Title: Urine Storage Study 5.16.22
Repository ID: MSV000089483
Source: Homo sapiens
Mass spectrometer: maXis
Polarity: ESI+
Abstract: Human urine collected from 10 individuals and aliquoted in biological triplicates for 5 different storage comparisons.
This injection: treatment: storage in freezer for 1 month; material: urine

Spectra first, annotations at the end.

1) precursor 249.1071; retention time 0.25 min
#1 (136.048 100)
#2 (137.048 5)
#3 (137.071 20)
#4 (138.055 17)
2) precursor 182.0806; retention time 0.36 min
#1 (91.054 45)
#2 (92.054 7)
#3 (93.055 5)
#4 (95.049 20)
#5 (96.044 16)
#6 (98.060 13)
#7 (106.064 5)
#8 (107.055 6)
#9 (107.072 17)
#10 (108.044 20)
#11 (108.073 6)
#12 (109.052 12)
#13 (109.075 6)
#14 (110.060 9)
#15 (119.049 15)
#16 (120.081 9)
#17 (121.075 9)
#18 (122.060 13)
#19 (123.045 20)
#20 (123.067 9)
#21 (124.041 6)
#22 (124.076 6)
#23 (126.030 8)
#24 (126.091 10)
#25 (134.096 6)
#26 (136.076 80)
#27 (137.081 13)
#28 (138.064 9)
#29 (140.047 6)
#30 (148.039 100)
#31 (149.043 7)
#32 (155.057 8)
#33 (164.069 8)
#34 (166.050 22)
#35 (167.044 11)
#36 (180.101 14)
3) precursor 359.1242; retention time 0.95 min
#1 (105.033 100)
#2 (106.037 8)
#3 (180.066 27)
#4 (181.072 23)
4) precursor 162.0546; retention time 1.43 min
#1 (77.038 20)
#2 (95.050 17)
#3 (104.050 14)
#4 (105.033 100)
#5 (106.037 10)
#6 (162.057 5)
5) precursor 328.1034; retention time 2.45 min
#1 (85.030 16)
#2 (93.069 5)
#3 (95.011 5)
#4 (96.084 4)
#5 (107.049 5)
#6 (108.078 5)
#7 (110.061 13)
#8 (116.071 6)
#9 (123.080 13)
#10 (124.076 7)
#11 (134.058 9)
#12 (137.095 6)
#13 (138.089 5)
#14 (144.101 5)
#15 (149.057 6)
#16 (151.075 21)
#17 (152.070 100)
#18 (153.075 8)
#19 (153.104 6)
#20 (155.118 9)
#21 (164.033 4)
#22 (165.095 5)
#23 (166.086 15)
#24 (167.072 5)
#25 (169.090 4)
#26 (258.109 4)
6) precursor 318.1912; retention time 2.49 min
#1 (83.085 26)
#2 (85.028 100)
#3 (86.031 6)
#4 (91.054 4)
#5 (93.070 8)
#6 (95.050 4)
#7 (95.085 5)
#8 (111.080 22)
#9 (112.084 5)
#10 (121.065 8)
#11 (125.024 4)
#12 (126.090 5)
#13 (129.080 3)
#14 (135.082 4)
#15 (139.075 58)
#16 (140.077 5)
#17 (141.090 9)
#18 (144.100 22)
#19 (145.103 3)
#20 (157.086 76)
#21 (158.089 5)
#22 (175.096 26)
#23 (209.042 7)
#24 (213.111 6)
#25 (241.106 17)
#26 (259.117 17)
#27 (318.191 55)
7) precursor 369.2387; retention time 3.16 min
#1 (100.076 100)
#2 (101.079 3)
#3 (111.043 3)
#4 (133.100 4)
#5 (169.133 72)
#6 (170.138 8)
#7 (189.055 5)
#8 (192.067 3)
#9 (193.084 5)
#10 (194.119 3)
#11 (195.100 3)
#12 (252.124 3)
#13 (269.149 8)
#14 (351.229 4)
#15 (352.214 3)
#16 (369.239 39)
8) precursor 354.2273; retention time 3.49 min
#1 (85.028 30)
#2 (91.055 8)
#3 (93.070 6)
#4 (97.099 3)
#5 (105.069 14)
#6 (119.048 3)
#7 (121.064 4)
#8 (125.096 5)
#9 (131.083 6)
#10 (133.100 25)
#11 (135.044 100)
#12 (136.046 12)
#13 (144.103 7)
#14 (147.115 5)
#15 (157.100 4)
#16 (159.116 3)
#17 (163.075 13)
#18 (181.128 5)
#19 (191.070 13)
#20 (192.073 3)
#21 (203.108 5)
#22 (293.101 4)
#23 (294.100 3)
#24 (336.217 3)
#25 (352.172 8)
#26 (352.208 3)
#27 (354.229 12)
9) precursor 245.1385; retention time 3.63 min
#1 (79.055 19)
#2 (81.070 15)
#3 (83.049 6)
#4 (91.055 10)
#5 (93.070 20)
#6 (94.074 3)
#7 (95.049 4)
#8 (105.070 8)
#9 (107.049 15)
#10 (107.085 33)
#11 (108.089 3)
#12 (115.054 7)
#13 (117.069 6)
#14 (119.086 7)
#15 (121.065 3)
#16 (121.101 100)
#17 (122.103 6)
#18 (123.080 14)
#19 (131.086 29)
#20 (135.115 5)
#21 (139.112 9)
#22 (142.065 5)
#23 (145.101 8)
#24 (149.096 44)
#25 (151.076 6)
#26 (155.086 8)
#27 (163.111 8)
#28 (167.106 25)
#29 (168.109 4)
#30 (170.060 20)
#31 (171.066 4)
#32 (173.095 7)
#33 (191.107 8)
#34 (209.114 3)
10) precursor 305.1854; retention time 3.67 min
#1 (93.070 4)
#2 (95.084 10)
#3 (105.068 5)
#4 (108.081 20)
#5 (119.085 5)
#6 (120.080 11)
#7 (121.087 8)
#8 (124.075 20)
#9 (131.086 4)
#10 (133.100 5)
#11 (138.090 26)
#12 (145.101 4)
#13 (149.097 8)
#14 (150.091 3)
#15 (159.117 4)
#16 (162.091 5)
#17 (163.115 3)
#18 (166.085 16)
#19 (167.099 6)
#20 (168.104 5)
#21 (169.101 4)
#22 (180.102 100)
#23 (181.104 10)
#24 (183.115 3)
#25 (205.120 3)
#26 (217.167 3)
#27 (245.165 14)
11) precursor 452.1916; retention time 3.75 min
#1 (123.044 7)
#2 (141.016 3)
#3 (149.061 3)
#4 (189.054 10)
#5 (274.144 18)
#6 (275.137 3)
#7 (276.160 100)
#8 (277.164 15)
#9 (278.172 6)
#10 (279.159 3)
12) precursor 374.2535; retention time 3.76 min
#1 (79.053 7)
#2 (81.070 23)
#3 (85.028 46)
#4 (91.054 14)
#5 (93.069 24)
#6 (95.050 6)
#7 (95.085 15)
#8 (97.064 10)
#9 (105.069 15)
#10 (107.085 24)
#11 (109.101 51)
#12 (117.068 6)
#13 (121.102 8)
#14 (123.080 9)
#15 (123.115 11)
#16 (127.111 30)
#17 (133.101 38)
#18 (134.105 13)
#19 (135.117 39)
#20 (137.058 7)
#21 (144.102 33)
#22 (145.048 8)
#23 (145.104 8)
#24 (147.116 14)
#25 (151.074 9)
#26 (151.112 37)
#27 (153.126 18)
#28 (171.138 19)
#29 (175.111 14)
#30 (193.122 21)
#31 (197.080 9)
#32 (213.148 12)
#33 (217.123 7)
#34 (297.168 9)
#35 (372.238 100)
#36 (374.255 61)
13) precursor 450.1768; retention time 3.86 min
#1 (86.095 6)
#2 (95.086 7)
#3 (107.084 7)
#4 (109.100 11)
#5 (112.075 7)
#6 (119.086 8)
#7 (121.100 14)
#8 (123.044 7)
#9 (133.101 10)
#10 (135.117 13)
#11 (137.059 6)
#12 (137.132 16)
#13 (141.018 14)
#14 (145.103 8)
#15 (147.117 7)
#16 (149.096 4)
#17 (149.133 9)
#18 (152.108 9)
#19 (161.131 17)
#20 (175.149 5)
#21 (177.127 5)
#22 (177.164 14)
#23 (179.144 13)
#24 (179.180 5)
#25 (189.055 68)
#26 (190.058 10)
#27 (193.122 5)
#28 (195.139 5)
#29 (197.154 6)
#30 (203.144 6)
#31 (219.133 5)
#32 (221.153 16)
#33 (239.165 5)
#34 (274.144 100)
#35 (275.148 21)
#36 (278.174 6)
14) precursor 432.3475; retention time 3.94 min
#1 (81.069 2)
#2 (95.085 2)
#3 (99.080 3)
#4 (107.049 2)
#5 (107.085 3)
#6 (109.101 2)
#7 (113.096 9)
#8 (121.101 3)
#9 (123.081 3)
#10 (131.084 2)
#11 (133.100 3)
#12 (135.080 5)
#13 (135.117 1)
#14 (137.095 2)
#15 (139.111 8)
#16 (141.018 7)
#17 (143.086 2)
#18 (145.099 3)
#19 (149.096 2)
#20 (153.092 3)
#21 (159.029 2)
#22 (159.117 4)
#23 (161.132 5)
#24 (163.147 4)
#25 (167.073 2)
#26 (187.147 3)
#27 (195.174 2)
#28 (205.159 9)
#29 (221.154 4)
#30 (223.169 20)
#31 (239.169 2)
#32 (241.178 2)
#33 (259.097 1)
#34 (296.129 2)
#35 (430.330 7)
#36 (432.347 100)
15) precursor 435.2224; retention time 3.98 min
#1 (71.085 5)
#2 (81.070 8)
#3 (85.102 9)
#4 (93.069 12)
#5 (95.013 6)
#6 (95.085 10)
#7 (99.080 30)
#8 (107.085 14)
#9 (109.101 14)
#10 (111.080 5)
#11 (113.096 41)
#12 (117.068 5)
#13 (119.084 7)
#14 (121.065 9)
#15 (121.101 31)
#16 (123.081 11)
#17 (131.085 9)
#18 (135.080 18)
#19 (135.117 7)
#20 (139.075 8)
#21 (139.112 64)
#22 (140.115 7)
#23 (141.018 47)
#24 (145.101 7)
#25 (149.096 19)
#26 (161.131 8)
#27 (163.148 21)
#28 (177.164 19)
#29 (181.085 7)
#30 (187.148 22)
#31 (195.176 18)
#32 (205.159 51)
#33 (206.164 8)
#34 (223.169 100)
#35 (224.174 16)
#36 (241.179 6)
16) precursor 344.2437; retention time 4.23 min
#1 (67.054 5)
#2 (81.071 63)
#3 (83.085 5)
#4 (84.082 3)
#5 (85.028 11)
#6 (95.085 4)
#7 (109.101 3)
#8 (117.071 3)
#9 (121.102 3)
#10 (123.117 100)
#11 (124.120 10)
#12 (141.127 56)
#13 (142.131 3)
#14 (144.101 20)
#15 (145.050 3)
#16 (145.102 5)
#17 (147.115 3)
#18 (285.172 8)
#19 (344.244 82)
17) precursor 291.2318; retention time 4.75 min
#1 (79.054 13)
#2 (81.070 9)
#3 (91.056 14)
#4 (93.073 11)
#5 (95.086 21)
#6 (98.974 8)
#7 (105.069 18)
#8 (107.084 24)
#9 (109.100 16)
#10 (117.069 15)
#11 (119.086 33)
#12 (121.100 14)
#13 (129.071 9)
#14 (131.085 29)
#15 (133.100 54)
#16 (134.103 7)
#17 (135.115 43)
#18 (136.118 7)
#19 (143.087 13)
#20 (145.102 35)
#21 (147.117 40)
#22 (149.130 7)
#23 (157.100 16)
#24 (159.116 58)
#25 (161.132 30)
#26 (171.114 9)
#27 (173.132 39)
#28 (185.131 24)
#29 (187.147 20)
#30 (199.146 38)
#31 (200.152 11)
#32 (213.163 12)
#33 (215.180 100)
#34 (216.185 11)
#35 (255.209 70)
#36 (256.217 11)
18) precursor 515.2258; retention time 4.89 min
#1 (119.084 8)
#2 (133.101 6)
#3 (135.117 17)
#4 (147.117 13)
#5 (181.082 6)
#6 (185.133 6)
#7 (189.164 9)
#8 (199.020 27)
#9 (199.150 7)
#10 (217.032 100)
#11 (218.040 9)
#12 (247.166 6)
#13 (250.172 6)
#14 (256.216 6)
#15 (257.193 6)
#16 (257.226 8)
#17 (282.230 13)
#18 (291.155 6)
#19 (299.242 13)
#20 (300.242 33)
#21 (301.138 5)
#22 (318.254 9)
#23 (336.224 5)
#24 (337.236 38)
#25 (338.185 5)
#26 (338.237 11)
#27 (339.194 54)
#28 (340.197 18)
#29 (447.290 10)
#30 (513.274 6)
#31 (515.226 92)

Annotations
1 (249.1071): The ion is C8H14N6NaO2+. Another ion of the same compound would help confirm this.
Annotated peaks: 136.048 C4H7N3NaO+ (loss of C4H7N3O)
2 (182.0806): C9H12NO3+; most likely C9H11NO3 as [M+H]+. No structure assigned. (p = 0.72).
Annotated peaks: 91.054 C7H7+ (loss of C2H5NO3) | 93.055 C3H9O3+ (loss of C6H3N) | 95.049 C6H7O+ (loss of C3H5NO2) | 96.044 C5H6NO+ (loss of C4H6O2) | 98.060 C5H8NO+ (loss of C4H4O2) | 106.064 C7H8N+ (loss of C2H4O3) | 107.072 C7H9N+• | 108.044 C6H6NO+ (loss of C3H6O2) | 109.052 C6H7NO+• | 110.060 C6H8NO+ (loss of C3H4O2) | 119.049 C8H7O+ (loss of CH5NO2) | 120.081 C8H10N+ (loss of CH2O3) | 122.060 C7H8NO+ (loss of C2H4O2) | 123.045 C7H7O2+ (loss of C2H5NO) | 124.076 C7H10NO+ (loss of C2H2O2) | 126.091 C7H12NO+ (loss of C2O2) | 136.076 C8H10NO+ (loss of CH2O2) | 148.039 C8H6NO2+ (loss of CH6O) | 166.050 C8H8NO3+ (loss of CH4)
Structure candidates for C9H11NO3 [M+H]+, most likely first: Tyrosine, NC(Cc1ccc(O)cc1)C(=O)O: 0.35 | none of these: 0.65
3 (359.1242): The ion is C18H19N2O6+. Class: Benzene and substituted derivatives.
Annotated peaks: 105.033 C7H5O+ | 180.066 C9H10NO3+ (loss of C9H9NO3)
Structure candidates for C9H9NO3 [2M+H]+, most likely first: Hippuric acid, O=C(O)CNC(=O)c1ccccc1: 0.30 | none of these: 0.70
4 (162.0546): The ion is C9H8NO2+.
Annotated peaks: 77.038 C6H5+ (loss of C3H3NO2) | 95.050 C6H7O+ (loss of C3HNO) | 104.050 C7H6N+ (loss of C2H2O2) | 105.033 C7H5O+ (loss of C2H3NO)
Structure candidates, most likely first: 2-phenyloxazol-5(4H)-one, O=C1CN=C(c2ccccc2)O1 as [M+H]+: 0.22 | Hippuric acid, O=C(O)CNC(=O)c1ccccc1 as [M+H-H2O]+: 0.05 | none of these: 0.73
5 (328.1034): C14H18NO8+; most likely C14H17NO8 as [M+H]+. No structure assigned. Class: Organooxygen compounds. (p = 0.93).
Annotated peaks: 93.069 C7H9+ | 107.049 C7H7O+ | 110.061 C6H8NO+ | 116.071 C5H10NO2+ | 123.080 C8H11O+ | 124.076 C7H10NO+ | 137.095 C9H13O+ (loss of C5H5NO7) | 144.101 C7H14NO2+ (loss of C7H4O6) | 151.075 C9H11O2+ (loss of C5H7NO6) | 152.070 C8H10NO2+ (loss of C6H8O6) | 164.033 C8H6NO3+ (loss of C6H12O5) | 166.086 C9H12NO2+ (loss of C5H6O6)
Structure candidates for C14H17NO8 [M+H]+, most likely first: Acetaminophen glucuronide, CC(=O)Nc1ccc(OC2OC(C(=O)O)C(O)C(O)C2O)cc1: 0.11 | CC(=O)Nc1ccccc1OC1OC(C(=O)O)C(O)C(O)C1O: 0.05 | none of these: 0.84
6 (318.1912): The ion is C15H28NO6+. Class: Fatty Acyls. (p = 1.00).
Annotated peaks: 83.085 C6H11+ | 85.028 C4H5O2+ | 91.054 C7H7+ | 93.070 C7H9+ | 95.085 C7H11+ | 111.080 C7H11O+ | 121.065 C8H9O+ (loss of C7H19NO5) | 139.075 C8H11O2+ (loss of C7H17NO4) | 141.090 C8H13O2+ (loss of C7H15NO4) | 157.086 C8H13O3+ (loss of C7H15NO3) | 175.096 C8H15O4+ (loss of C7H13NO2) | 213.111 C11H17O4+ (loss of C4H11NO2) | 241.106 C12H17O5+ (loss of C3H11NO) | 259.117 C12H19O6+ (loss of C3H9N) | 318.191 C15H28NO6+ precursor
7 (369.2387): Ion formula probably C19H33N2O5+. (p = 0.90).
Annotated peaks: 100.076 C5H10NO+ | 169.133 C9H17N2O+ | 189.055 C11H9O3+ (loss of C8H24N2O2) | 269.149 C13H21N2O4+ (loss of C6H12O) | 369.239 C19H33N2O5+ precursor
8 (354.2273): Ion formula probably C19H32NO5+.
Annotated peaks: 85.028 C4H5O2+ | 91.055 C7H7+ | 93.070 C7H9+ | 105.069 C8H9+ | 125.096 C8H13O+ | 133.100 C10H13+ | 135.044 C8H7O2+ | 157.100 C12H13+ (loss of C7H19NO5) | 163.075 C10H11O2+ (loss of C9H21NO3) | 191.070 C11H11O3+ (loss of C8H21NO2) | 354.229 C19H32NO5+ precursor
9 (245.1385): The ion is C12H21O5+. (p = 1.00).
Annotated peaks: 79.055 C6H7+ (loss of C6H14O5) | 81.070 C6H9+ (loss of C6H12O5) | 83.049 C5H7O+ (loss of C7H14O4) | 93.070 C7H9+ (loss of C5H12O5) | 105.070 C8H9+ (loss of C4H12O5) | 107.049 C7H7O+ (loss of C5H14O4) | 107.085 C8H11+ (loss of C4H10O5) | 115.054 C9H7+ (loss of C3H14O5) | 117.069 C9H9+ (loss of C3H12O5) | 119.086 C9H11+ (loss of C3H10O5) | 121.101 C9H13+ (loss of C3H8O5) | 123.080 C8H11O+ (loss of C4H10O4) | 131.086 C10H11+ (loss of C2H10O5) | 139.112 C9H15O+ (loss of C3H6O4) | 145.101 C11H13+ (loss of CH8O5) | 149.096 C10H13O+ (loss of C2H8O4) | 151.076 C9H11O2+ (loss of C3H10O3) | 155.086 C12H11+ (loss of H10O5) | 163.111 C11H15O+ (loss of CH6O4) | 167.106 C10H15O2+ (loss of C2H6O3) | 191.107 C12H15O2+ (loss of 3 H2O)
10 (305.1854): The ion is C17H25N2O3+. (p = 0.98).
Annotated peaks: 93.070 C7H9+ | 108.081 C7H10N+ (loss of C10H15NO3) | 119.085 C9H11+ (loss of C8H14N2O3) | 120.080 C8H10N+ (loss of C9H15NO3) | 124.075 C7H10NO+ (loss of C10H15NO2) | 133.100 C10H13+ (loss of C7H12N2O3) | 138.090 C8H12NO+ (loss of C9H13NO2) | 149.097 C10H13O+ (loss of C7H12N2O2) | 162.091 C10H12NO+ (loss of C7H13NO2) | 166.085 C9H12NO2+ (loss of C8H13NO) | 169.101 C13H13+ (loss of C4H12N2O3) | 180.102 C10H14NO2+ (loss of C7H11NO) | 245.165 C15H21N2O+ (loss of C2H4O2)
11 (452.1916): The ion is C22H30NO9+. Class: Organooxygen compounds.
Annotated peaks: 123.044 C7H7O2+ | 189.054 C11H9O3+ | 274.144 C16H20NO3+ (loss of C6H10O6) | 276.160 C16H22NO3+ (loss of C6H8O6)
12 (374.2535): [M+H]+ of CAR 12:1;O2, C19H35NO6 (rule-based lipid annotation). Only the carbons, unsaturation and extra oxygens of the chain are known.
Annotated peaks: 79.053 C6H7+ | 81.070 C6H9+ | 85.028 C4H5O2+ | 91.054 C7H7+ | 93.069 C7H9+ | 95.085 C7H11+ | 97.064 C6H9O+ | 105.069 C8H9+ | 107.085 C8H11+ | 109.101 C8H13+ | 121.102 C9H13+ | 123.080 C8H11O+ | 127.111 C8H15O+ | 133.101 C10H13+ | 135.117 C10H15+ | 144.102 C7H14NO2+ | 147.116 C11H15+ | 151.074 C9H11O2+ | 151.112 C10H15O+ | 153.126 C10H17O+ | 171.138 C10H19O2+ | 175.111 C12H15O+ (loss of C7H21NO5) | 193.122 C12H17O2+ (loss of C7H19NO4) | 197.080 C10H13O4+ (loss of C9H23NO2) | 213.148 C12H21O3+ (loss of C7H15NO3) | 297.168 C16H25O5+ (loss of C3H11NO) | 374.255 C19H36NO6+ precursor
13 (450.1768): C22H28NO9+; most likely C22H27NO9 as [M+H]+. No structure assigned.
Annotated peaks: 95.086 C7H11+ | 107.084 C8H11+ | 109.100 C8H13+ | 112.075 C6H10NO+ | 119.086 C9H11+ | 123.044 C7H7O2+ | 133.101 C10H13+ | 135.117 C10H15+ | 137.059 C8H9O2+ | 137.132 C10H17+ | 141.018 C6H5O4+ | 147.117 C11H15+ | 149.096 C10H13O+ | 149.133 C11H17+ | 161.131 C12H17+ | 177.127 C12H17O+ | 177.164 C13H21+ | 179.180 C13H23+ | 189.055 C11H9O3+ | 193.122 C12H17O2+ | 195.139 C12H19O2+ | 197.154 C12H21O2+ | 221.153 C14H21O2+ | 274.144 C16H20NO3+ (loss of C6H8O6) | 278.174 C16H24NO3+ (loss of C6H4O6)
Structure candidates for C22H27NO9 [M+H]+, most likely first: O=C(O)C1OC(Oc2cc(C=CC=CC(=O)N3CCCCC3)ccc2O)C(O)C(O)C1O: 0.19 | O=C(O)C1OC(Oc2ccc(C=CC=CC(=O)N3CCCCC3)cc2O)C(O)C(O)C1O (in silico): 0.07 | none of these: 0.74
14 (432.3475): The ion is C27H46NO3+. (p = 0.91).
Annotated peaks: 81.069 C6H9+ | 95.085 C7H11+ | 99.080 C6H11O+ | 107.049 C7H7O+ | 107.085 C8H11+ | 109.101 C8H13+ | 113.096 C7H13O+ | 121.101 C9H13+ | 133.100 C10H13+ | 135.080 C9H11O+ | 135.117 C10H15+ | 137.095 C9H13O+ | 139.111 C9H15O+ | 143.086 C11H11+ | 149.096 C10H13O+ | 153.092 C9H13O2+ | 159.117 C12H15+ | 161.132 C12H17+ | 163.147 C12H19+ | 187.147 C14H19+ | 195.174 C13H23O+ | 205.159 C14H21O+ | 221.154 C14H21O2+ | 223.169 C14H23O2+ | 432.347 C27H46NO3+ precursor
15 (435.2224): C20H35O10+; most likely C20H34O10 as [M+H]+. No structure assigned. Class: Fatty Acyls. (p = 0.91).
Annotated peaks: 71.085 C5H11+ | 81.070 C6H9+ | 85.102 C6H13+ | 93.069 C7H9+ | 95.013 C5H3O2+ | 95.085 C7H11+ | 99.080 C6H11O+ | 107.085 C8H11+ | 109.101 C8H13+ | 111.080 C7H11O+ | 113.096 C7H13O+ | 119.084 C9H11+ | 121.065 C8H9O+ | 121.101 C9H13+ | 123.081 C8H11O+ | 131.085 C10H11+ | 135.080 C9H11O+ | 135.117 C10H15+ | 139.075 C8H11O2+ | 139.112 C9H15O+ | 141.018 C6H5O4+ | 145.101 C11H13+ | 149.096 C10H13O+ | 163.148 C12H19+ | 177.164 C13H21+ | 181.085 C10H13O3+ | 187.148 C14H19+ | 205.159 C14H21O+ | 223.169 C14H23O2+ | 241.179 C14H25O3+ (loss of C6H10O7)
16 (344.2437): The ion is C18H34NO5+. (p = 0.99).
Annotated peaks: 67.054 C5H7+ | 81.071 C6H9+ | 83.085 C6H11+ | 85.028 C4H5O2+ | 95.085 C7H11+ | 123.117 C9H15+ | 141.127 C9H17O+ | 344.244 C18H34NO5+ precursor
17 (291.2318): C19H31O2+; most likely C19H30O2 as [M+H]+. No structure assigned. Class: Steroids and steroid derivatives.
Annotated peaks: 79.054 C6H7+ | 81.070 C6H9+ | 95.086 C7H11+ (loss of C12H20O2) | 105.069 C8H9+ (loss of C11H22O2) | 107.084 C8H11+ (loss of C11H20O2) | 117.069 C9H9+ (loss of C10H22O2) | 131.085 C10H11+ (loss of C9H20O2) | 133.100 C10H13+ (loss of C9H18O2) | 147.117 C11H15+ (loss of C8H16O2) | 157.100 C12H13+ (loss of C7H18O2) | 159.116 C12H15+ (loss of C7H16O2) | 161.132 C12H17+ (loss of C7H14O2) | 173.132 C13H17+ (loss of C6H14O2) | 213.163 C16H21+ (loss of C3H10O2) | 215.180 C16H23+ (loss of C3H8O2) | 256.217 C19H28+•
Structure candidates for C19H30O2 [M+H]+, most likely first: Androsterone, CC12CCC3C(CCC4CC(O)CCC43C)C1CCC2=O: 0.23 | CC12CCC(O)CC1CCC1C3CCC(=O)CC3CCC12: 0.06 | 3-Hydroxyandrostan-16-one, CC12CCC3C(CCC4CC(O)CCC43C)C1CC(=O)C2: 0.06 | CC12CCC3C(CCC4(C)C(=O)CCC34)C1CCC(O)C2: 0.03 | none of these: 0.62
18 (515.2258): C26H36NaO9+; most likely C26H36O9 as [M+Na]+. No structure assigned. (p = 0.98).
Annotated peaks: 133.101 C10H13+ | 135.117 C10H15+ | 147.117 C11H15+ | 189.164 C14H21+ | 199.020 C6H8NaO6+ | 217.032 C6H10NaO7+ | 247.166 C14H24NaO2+ | 257.226 C19H29+ | 291.155 C15H24NaO4+ | 515.226 C26H36NaO9+ precursor
